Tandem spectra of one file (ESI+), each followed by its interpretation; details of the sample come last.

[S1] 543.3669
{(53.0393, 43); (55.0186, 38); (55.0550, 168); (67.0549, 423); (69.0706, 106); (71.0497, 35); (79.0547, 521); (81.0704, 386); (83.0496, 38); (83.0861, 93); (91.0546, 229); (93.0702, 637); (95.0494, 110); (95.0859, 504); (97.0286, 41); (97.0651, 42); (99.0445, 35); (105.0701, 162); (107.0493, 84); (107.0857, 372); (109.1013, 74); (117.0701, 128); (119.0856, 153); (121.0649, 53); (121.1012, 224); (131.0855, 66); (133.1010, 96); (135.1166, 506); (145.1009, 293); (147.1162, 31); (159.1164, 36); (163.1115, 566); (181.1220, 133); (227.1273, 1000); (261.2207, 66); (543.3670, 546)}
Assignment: The ion is C33H51O6+. Estimated probability 0.94. Collision energy 27.5.
Fragment ions: m/z 53.0393 C4H5+; m/z 55.0550 C4H7+; m/z 67.0549 C5H7+; m/z 69.0706 C5H9+; m/z 79.0547 C6H7+; m/z 81.0704 C6H9+; m/z 83.0861 C6H11+; m/z 91.0546 C7H7+; m/z 93.0702 C7H9+; m/z 95.0494 C6H7O+; m/z 95.0859 C7H11+; m/z 97.0286 C5H5O2+; m/z 97.0651 C6H9O+; m/z 105.0701 C8H9+; m/z 107.0493 C7H7O+; m/z 107.0857 C8H11+; m/z 109.1013 C8H13+; m/z 117.0701 C9H9+; m/z 119.0856 C9H11+; m/z 121.0649 C8H9O+; m/z 121.1012 C9H13+; m/z 131.0855 C10H11+; m/z 133.1010 C10H13+; m/z 135.1166 C10H15+; m/z 145.1009 C11H13+; m/z 163.1115 C11H15O+; m/z 181.1220 C11H17O2+; m/z 227.1273 C12H19O4+; m/z 261.2207 C18H29O+; m/z 543.3670 C33H51O6+ (precursor)

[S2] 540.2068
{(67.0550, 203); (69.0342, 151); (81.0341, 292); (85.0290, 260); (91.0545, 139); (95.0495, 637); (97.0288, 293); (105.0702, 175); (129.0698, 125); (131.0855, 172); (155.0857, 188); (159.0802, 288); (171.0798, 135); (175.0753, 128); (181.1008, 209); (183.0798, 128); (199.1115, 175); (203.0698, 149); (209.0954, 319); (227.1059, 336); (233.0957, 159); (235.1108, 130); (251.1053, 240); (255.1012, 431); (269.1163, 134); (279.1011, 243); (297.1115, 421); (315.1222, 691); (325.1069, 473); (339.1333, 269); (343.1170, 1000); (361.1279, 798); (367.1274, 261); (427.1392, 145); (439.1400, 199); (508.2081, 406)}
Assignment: The ion is C25H34NO12+. Estimated probability 0.99. Collision energy 27.5.
Fragment ions: m/z 67.0550 C5H7+; m/z 69.0342 C4H5O+; m/z 81.0341 C5H5O+; m/z 85.0290 C4H5O2+; m/z 91.0545 C7H7+; m/z 95.0495 C6H7O+; m/z 97.0288 C5H5O2+; m/z 105.0702 C8H9+; m/z 129.0698 C10H9+; m/z 131.0855 C10H11+; m/z 155.0857 C12H11+; m/z 159.0802 C11H11O+; m/z 171.0798 C12H11O+; m/z 175.0753 C11H11O2+; m/z 181.1008 C14H13+; m/z 183.0798 C13H11O+; m/z 199.1115 C14H15O+; m/z 203.0698 C12H11O3+; m/z 209.0954 C15H13O+; m/z 227.1059 C15H15O2+; m/z 233.0957 C17H13O+; m/z 235.1108 C17H15O+; m/z 255.1012 C16H15O3+; m/z 269.1163 C17H17O3+; m/z 279.1011 C18H15O3+; m/z 297.1115 C18H17O4+; m/z 315.1222 C18H19O5+; m/z 343.1170 C19H19O6+; m/z 361.1279 C19H21O7+; m/z 367.1274 C17H21NO8+•; m/z 427.1392 C23H23O8+; m/z 439.1400 C24H23O8+

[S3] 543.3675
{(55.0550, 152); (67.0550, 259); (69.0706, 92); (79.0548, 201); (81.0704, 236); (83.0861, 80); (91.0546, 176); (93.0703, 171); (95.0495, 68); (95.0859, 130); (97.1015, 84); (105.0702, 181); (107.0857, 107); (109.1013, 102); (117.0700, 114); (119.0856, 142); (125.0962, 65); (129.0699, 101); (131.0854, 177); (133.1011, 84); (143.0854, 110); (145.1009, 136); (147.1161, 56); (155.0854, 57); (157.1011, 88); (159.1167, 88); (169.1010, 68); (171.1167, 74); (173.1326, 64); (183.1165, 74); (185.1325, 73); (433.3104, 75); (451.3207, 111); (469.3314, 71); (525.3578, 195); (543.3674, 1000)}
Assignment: The ion is C33H51O6+. Estimated probability 0.98. Collision energy 27.5.
Fragment ions: m/z 55.0550 C4H7+; m/z 67.0550 C5H7+; m/z 69.0706 C5H9+; m/z 79.0548 C6H7+; m/z 81.0704 C6H9+; m/z 83.0861 C6H11+; m/z 91.0546 C7H7+; m/z 93.0703 C7H9+; m/z 95.0495 C6H7O+; m/z 95.0859 C7H11+; m/z 97.1015 C7H13+; m/z 105.0702 C8H9+; m/z 107.0857 C8H11+; m/z 109.1013 C8H13+; m/z 117.0700 C9H9+; m/z 119.0856 C9H11+; m/z 125.0962 C8H13O+; m/z 129.0699 C10H9+; m/z 131.0854 C10H11+; m/z 133.1011 C10H13+; m/z 143.0854 C11H11+; m/z 145.1009 C11H13+; m/z 147.1161 C11H15+; m/z 155.0854 C12H11+; m/z 157.1011 C12H13+; m/z 159.1167 C12H15+; m/z 169.1010 C13H13+; m/z 171.1167 C13H15+; m/z 173.1326 C13H17+; m/z 183.1165 C14H15+; m/z 185.1325 C14H17+; m/z 433.3104 C30H41O2+; m/z 451.3207 C30H43O3+ loss of C3H8O3; m/z 469.3314 C30H45O4+ loss of C3H6O2; m/z 525.3578 C33H49O5+ loss of H2O; m/z 543.3674 C33H51O6+ (precursor)

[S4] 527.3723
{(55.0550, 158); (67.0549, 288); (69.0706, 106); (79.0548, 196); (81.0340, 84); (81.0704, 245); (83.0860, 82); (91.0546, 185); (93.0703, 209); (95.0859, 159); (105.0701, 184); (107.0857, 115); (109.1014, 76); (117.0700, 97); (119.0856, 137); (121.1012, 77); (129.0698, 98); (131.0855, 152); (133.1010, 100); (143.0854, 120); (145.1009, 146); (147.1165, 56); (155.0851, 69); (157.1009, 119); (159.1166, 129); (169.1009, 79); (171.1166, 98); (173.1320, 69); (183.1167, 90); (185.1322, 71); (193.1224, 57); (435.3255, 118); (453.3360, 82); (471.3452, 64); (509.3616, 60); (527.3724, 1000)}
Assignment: The ion is C33H51O5+. Estimated probability 0.97. Collision energy 27.5.
Fragment ions: m/z 55.0550 C4H7+; m/z 67.0549 C5H7+; m/z 69.0706 C5H9+; m/z 79.0548 C6H7+; m/z 81.0340 C5H5O+; m/z 81.0704 C6H9+; m/z 83.0860 C6H11+; m/z 91.0546 C7H7+; m/z 93.0703 C7H9+; m/z 95.0859 C7H11+; m/z 105.0701 C8H9+; m/z 107.0857 C8H11+; m/z 109.1014 C8H13+; m/z 117.0700 C9H9+; m/z 119.0856 C9H11+; m/z 121.1012 C9H13+; m/z 129.0698 C10H9+; m/z 131.0855 C10H11+; m/z 133.1010 C10H13+; m/z 143.0854 C11H11+; m/z 145.1009 C11H13+; m/z 147.1165 C11H15+; m/z 155.0851 C12H11+; m/z 157.1009 C12H13+; m/z 159.1166 C12H15+; m/z 169.1009 C13H13+; m/z 171.1166 C13H15+; m/z 173.1320 C13H17+; m/z 183.1167 C14H15+; m/z 185.1322 C14H17+; m/z 193.1224 C12H17O2+; m/z 435.3255 C30H43O2+ loss of C3H8O3; m/z 453.3360 C30H45O3+ loss of C3H6O2; m/z 471.3452 C30H47O4+ loss of C3H4O; m/z 509.3616 C33H49O4+ loss of H2O; m/z 527.3724 C33H51O5+ (precursor)

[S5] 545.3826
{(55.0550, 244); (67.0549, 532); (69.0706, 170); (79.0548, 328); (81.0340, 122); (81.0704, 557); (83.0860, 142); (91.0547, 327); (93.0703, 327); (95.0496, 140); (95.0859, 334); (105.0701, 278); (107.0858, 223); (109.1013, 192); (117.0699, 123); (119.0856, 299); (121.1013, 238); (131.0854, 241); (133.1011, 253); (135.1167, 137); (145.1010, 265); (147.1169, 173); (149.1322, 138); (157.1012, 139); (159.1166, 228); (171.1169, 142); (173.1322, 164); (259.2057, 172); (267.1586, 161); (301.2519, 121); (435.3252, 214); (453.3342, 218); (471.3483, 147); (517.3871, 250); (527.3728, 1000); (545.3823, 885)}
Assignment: The ion is C33H53O6+. Estimated probability 0.94. Collision energy 27.5.
Fragment ions: m/z 55.0550 C4H7+; m/z 67.0549 C5H7+; m/z 69.0706 C5H9+; m/z 79.0548 C6H7+; m/z 81.0340 C5H5O+; m/z 81.0704 C6H9+; m/z 83.0860 C6H11+; m/z 91.0547 C7H7+; m/z 93.0703 C7H9+; m/z 95.0496 C6H7O+; m/z 95.0859 C7H11+; m/z 105.0701 C8H9+; m/z 107.0858 C8H11+; m/z 109.1013 C8H13+; m/z 117.0699 C9H9+; m/z 119.0856 C9H11+; m/z 121.1013 C9H13+; m/z 131.0854 C10H11+; m/z 133.1011 C10H13+; m/z 135.1167 C10H15+; m/z 145.1010 C11H13+; m/z 147.1169 C11H15+; m/z 149.1322 C11H17+; m/z 157.1012 C12H13+; m/z 159.1166 C12H15+; m/z 171.1169 C13H15+; m/z 173.1322 C13H17+; m/z 259.2057 C18H27O+; m/z 267.1586 C15H23O4+; m/z 301.2519 C21H33O+; m/z 435.3252 C30H43O2+; m/z 453.3342 C30H45O3+ loss of C3H8O3; m/z 471.3483 C30H47O4+ loss of C3H6O2; m/z 517.3871 C32H53O5+ loss of CO; m/z 527.3728 C33H51O5+ loss of H2O; m/z 545.3823 C33H53O6+ (precursor)

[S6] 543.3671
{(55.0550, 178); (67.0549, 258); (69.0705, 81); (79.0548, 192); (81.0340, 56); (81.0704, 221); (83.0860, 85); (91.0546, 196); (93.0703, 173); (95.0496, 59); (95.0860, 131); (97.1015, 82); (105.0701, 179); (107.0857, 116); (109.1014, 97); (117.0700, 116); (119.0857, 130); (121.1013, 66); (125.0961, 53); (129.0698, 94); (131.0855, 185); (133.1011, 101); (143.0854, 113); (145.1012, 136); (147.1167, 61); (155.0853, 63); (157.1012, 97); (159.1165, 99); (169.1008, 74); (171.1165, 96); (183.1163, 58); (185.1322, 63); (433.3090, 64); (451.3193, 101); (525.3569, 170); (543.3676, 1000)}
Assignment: The ion is C33H51O6+. Estimated probability 0.98. Collision energy 27.5.
Fragment ions: m/z 55.0550 C4H7+; m/z 67.0549 C5H7+; m/z 69.0705 C5H9+; m/z 79.0548 C6H7+; m/z 81.0340 C5H5O+; m/z 81.0704 C6H9+; m/z 83.0860 C6H11+; m/z 91.0546 C7H7+; m/z 93.0703 C7H9+; m/z 95.0496 C6H7O+; m/z 95.0860 C7H11+; m/z 97.1015 C7H13+; m/z 105.0701 C8H9+; m/z 107.0857 C8H11+; m/z 109.1014 C8H13+; m/z 117.0700 C9H9+; m/z 119.0857 C9H11+; m/z 121.1013 C9H13+; m/z 125.0961 C8H13O+; m/z 129.0698 C10H9+; m/z 131.0855 C10H11+; m/z 133.1011 C10H13+; m/z 143.0854 C11H11+; m/z 145.1012 C11H13+; m/z 147.1167 C11H15+; m/z 155.0853 C12H11+; m/z 157.1012 C12H13+; m/z 159.1165 C12H15+; m/z 169.1008 C13H13+; m/z 171.1165 C13H15+; m/z 183.1163 C14H15+; m/z 185.1322 C14H17+; m/z 433.3090 C30H41O2+; m/z 451.3193 C30H43O3+ loss of C3H8O3; m/z 525.3569 C33H49O5+ loss of H2O; m/z 543.3676 C33H51O6+ (precursor)

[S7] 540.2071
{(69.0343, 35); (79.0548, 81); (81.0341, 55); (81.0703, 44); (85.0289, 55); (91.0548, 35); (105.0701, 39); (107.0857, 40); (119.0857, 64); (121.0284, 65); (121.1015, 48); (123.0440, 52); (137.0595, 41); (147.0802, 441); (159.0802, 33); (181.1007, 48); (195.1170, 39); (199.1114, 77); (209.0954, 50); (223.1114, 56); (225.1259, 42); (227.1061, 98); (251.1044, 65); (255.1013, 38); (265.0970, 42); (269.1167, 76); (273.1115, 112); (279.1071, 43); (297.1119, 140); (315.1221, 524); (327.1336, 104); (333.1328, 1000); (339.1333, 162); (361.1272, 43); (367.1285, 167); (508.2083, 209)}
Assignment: C25H34NO12+; most likely C25H30O12 as [M+NH4]+. No structure assigned. Estimated probability 0.96. Collision energy 27.5.
Fragment ions: m/z 79.0548 C6H7+; m/z 81.0341 C5H5O+; m/z 81.0703 C6H9+; m/z 85.0289 C4H5O2+; m/z 107.0857 C8H11+; m/z 119.0857 C9H11+; m/z 121.0284 C7H5O2+; m/z 121.1015 C9H13+; m/z 123.0440 C7H7O2+; m/z 137.0595 C8H9O2+; m/z 147.0802 C10H11O+; m/z 181.1007 C14H13+; m/z 199.1114 C14H15O+; m/z 209.0954 C15H13O+; m/z 223.1114 C16H15O+; m/z 227.1061 C15H15O2+; m/z 269.1167 C17H17O3+; m/z 273.1115 C16H17O4+; m/z 279.1071 C11H19O8+; m/z 297.1119 C18H17O4+; m/z 315.1221 C18H19O5+; m/z 333.1328 C18H21O6+; m/z 361.1272 C19H21O7+

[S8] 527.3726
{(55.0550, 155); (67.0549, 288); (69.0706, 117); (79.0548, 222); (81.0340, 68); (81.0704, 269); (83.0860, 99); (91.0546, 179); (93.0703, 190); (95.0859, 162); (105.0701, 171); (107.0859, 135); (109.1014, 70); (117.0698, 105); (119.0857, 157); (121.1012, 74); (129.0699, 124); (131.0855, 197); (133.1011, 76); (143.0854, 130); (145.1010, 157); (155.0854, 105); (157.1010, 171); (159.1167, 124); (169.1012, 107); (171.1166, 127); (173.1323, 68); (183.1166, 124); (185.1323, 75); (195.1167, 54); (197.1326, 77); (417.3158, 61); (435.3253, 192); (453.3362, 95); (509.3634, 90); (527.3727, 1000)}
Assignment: The ion is C33H51O5+. Estimated probability 0.97. Collision energy 27.5.
Fragment ions: m/z 55.0550 C4H7+; m/z 67.0549 C5H7+; m/z 69.0706 C5H9+; m/z 79.0548 C6H7+; m/z 81.0340 C5H5O+; m/z 81.0704 C6H9+; m/z 83.0860 C6H11+; m/z 91.0546 C7H7+; m/z 93.0703 C7H9+; m/z 95.0859 C7H11+; m/z 105.0701 C8H9+; m/z 107.0859 C8H11+; m/z 109.1014 C8H13+; m/z 117.0698 C9H9+; m/z 119.0857 C9H11+; m/z 121.1012 C9H13+; m/z 129.0699 C10H9+; m/z 131.0855 C10H11+; m/z 133.1011 C10H13+; m/z 143.0854 C11H11+; m/z 145.1010 C11H13+; m/z 155.0854 C12H11+; m/z 157.1010 C12H13+; m/z 159.1167 C12H15+; m/z 169.1012 C13H13+; m/z 171.1166 C13H15+; m/z 173.1323 C13H17+; m/z 183.1166 C14H15+; m/z 185.1323 C14H17+; m/z 195.1167 C15H15+; m/z 197.1326 C15H17+; m/z 417.3158 C30H41O+; m/z 435.3253 C30H43O2+ loss of C3H8O3; m/z 453.3362 C30H45O3+ loss of C3H6O2; m/z 509.3634 C33H49O4+ loss of H2O; m/z 527.3727 C33H51O5+ (precursor)

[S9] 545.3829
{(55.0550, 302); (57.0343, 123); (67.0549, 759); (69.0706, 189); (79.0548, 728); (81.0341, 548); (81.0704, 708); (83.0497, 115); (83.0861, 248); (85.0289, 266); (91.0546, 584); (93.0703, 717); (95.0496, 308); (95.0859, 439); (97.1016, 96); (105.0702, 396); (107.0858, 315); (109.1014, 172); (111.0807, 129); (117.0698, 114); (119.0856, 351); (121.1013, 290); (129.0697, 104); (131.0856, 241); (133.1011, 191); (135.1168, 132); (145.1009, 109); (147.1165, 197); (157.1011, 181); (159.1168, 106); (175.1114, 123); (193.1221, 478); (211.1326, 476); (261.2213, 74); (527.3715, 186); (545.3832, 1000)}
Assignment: The ion is C33H53O6+. Estimated probability 0.94. Collision energy 27.5.
Fragment ions: m/z 55.0550 C4H7+; m/z 57.0343 C3H5O+; m/z 67.0549 C5H7+; m/z 69.0706 C5H9+; m/z 79.0548 C6H7+; m/z 81.0341 C5H5O+; m/z 81.0704 C6H9+; m/z 83.0497 C5H7O+; m/z 83.0861 C6H11+; m/z 85.0289 C4H5O2+; m/z 91.0546 C7H7+; m/z 93.0703 C7H9+; m/z 95.0496 C6H7O+; m/z 95.0859 C7H11+; m/z 97.1016 C7H13+; m/z 105.0702 C8H9+; m/z 107.0858 C8H11+; m/z 109.1014 C8H13+; m/z 111.0807 C7H11O+; m/z 117.0698 C9H9+; m/z 119.0856 C9H11+; m/z 121.1013 C9H13+; m/z 129.0697 C10H9+; m/z 131.0856 C10H11+; m/z 133.1011 C10H13+; m/z 135.1168 C10H15+; m/z 145.1009 C11H13+; m/z 147.1165 C11H15+; m/z 157.1011 C12H13+; m/z 159.1168 C12H15+; m/z 175.1114 C12H15O+; m/z 193.1221 C12H17O2+; m/z 211.1326 C12H19O3+; m/z 261.2213 C18H29O+; m/z 527.3715 C33H51O5+ loss of H2O; m/z 545.3832 C33H53O6+ (precursor)

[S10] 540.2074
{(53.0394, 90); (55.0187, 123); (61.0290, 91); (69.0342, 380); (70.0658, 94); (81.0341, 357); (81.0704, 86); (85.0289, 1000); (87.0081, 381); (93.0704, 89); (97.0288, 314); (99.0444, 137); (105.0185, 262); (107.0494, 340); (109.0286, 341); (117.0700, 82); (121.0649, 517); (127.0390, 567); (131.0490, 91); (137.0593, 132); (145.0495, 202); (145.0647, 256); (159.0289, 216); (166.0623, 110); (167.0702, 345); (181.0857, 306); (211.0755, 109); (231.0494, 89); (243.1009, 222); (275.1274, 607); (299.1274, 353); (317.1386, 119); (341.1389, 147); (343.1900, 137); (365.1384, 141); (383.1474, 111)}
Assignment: C25H34NO12+; most likely C25H30O12 as [M+NH4]+. No structure assigned. Estimated probability 0.99. Collision energy 27.5.
Fragment ions: m/z 53.0394 C4H5+; m/z 55.0187 C3H3O+; m/z 61.0290 C2H5O2+; m/z 69.0342 C4H5O+; m/z 81.0341 C5H5O+; m/z 81.0704 C6H9+; m/z 85.0289 C4H5O2+; m/z 87.0081 C3H3O3+; m/z 93.0704 C7H9+; m/z 97.0288 C5H5O2+; m/z 99.0444 C5H7O2+; m/z 105.0185 C3H5O4+; m/z 107.0494 C7H7O+; m/z 109.0286 C6H5O2+; m/z 117.0700 C9H9+; m/z 121.0649 C8H9O+; m/z 127.0390 C6H7O3+; m/z 131.0490 C9H7O+; m/z 137.0593 C8H9O2+; m/z 145.0495 C6H9O4+; m/z 145.0647 C10H9O+; m/z 159.0289 C6H7O5+; m/z 166.0623 C9H10O3+•; m/z 167.0702 C9H11O3+; m/z 181.0857 C10H13O3+; m/z 211.0755 C14H11O2+; m/z 231.0494 C9H11O7+; m/z 243.1009 C15H15O3+; m/z 275.1274 C16H19O4+; m/z 299.1274 C18H19O4+; m/z 317.1386 C18H21O5+; m/z 341.1389 C20H21O5+; m/z 343.1900 C21H27O4+; m/z 365.1384 C22H21O5+; m/z 383.1474 C22H23O6+

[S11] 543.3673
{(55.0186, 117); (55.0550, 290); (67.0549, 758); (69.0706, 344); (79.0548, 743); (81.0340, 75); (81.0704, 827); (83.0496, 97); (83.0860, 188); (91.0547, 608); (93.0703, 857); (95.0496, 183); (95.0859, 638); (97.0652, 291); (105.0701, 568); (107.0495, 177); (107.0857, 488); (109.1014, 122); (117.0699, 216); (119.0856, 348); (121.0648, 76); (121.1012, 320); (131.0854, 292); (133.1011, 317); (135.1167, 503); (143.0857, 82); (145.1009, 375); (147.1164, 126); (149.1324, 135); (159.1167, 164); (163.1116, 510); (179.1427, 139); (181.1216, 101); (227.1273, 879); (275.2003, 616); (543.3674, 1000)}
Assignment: The ion is C33H51O6+. Estimated probability 0.94. Collision energy 27.5.
Fragment ions: m/z 55.0186 C3H3O+; m/z 55.0550 C4H7+; m/z 67.0549 C5H7+; m/z 69.0706 C5H9+; m/z 79.0548 C6H7+; m/z 81.0340 C5H5O+; m/z 81.0704 C6H9+; m/z 83.0496 C5H7O+; m/z 83.0860 C6H11+; m/z 91.0547 C7H7+; m/z 93.0703 C7H9+; m/z 95.0496 C6H7O+; m/z 95.0859 C7H11+; m/z 97.0652 C6H9O+; m/z 105.0701 C8H9+; m/z 107.0495 C7H7O+; m/z 107.0857 C8H11+; m/z 109.1014 C8H13+; m/z 117.0699 C9H9+; m/z 119.0856 C9H11+; m/z 121.0648 C8H9O+; m/z 121.1012 C9H13+; m/z 131.0854 C10H11+; m/z 133.1011 C10H13+; m/z 135.1167 C10H15+; m/z 143.0857 C11H11+; m/z 145.1009 C11H13+; m/z 147.1164 C11H15+; m/z 149.1324 C11H17+; m/z 159.1167 C12H15+; m/z 163.1116 C11H15O+; m/z 179.1427 C12H19O+; m/z 181.1216 C11H17O2+; m/z 227.1273 C12H19O4+; m/z 275.2003 C18H27O2+; m/z 543.3674 C33H51O6+ (precursor)

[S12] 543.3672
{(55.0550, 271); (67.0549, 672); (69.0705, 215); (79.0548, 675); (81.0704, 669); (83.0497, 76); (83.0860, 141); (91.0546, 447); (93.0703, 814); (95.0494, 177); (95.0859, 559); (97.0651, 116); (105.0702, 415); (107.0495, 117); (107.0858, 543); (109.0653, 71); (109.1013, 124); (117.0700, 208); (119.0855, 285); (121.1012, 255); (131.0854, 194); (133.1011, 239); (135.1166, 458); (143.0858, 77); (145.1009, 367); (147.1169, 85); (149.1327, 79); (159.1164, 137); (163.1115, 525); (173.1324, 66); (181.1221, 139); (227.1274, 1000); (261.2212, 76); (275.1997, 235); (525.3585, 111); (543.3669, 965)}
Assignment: The ion is C33H51O6+. Estimated probability 0.94. Collision energy 27.5.
Fragment ions: m/z 55.0550 C4H7+; m/z 67.0549 C5H7+; m/z 69.0705 C5H9+; m/z 79.0548 C6H7+; m/z 81.0704 C6H9+; m/z 83.0497 C5H7O+; m/z 83.0860 C6H11+; m/z 91.0546 C7H7+; m/z 93.0703 C7H9+; m/z 95.0494 C6H7O+; m/z 95.0859 C7H11+; m/z 97.0651 C6H9O+; m/z 105.0702 C8H9+; m/z 107.0495 C7H7O+; m/z 107.0858 C8H11+; m/z 109.0653 C7H9O+; m/z 109.1013 C8H13+; m/z 117.0700 C9H9+; m/z 119.0855 C9H11+; m/z 121.1012 C9H13+; m/z 131.0854 C10H11+; m/z 133.1011 C10H13+; m/z 135.1166 C10H15+; m/z 143.0858 C11H11+; m/z 145.1009 C11H13+; m/z 147.1169 C11H15+; m/z 149.1327 C11H17+; m/z 159.1164 C12H15+; m/z 163.1115 C11H15O+; m/z 173.1324 C13H17+; m/z 181.1221 C11H17O2+; m/z 227.1274 C12H19O4+; m/z 261.2212 C18H29O+; m/z 275.1997 C18H27O2+; m/z 525.3585 C33H49O5+ loss of H2O; m/z 543.3669 C33H51O6+ (precursor)

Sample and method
Species named by the depositors: Dioscorea bulbifera
Instrument: Q Exactive
Dataset: Reference metabolome of Dioscorea bulbifera, several tissues, redundant spectra removed
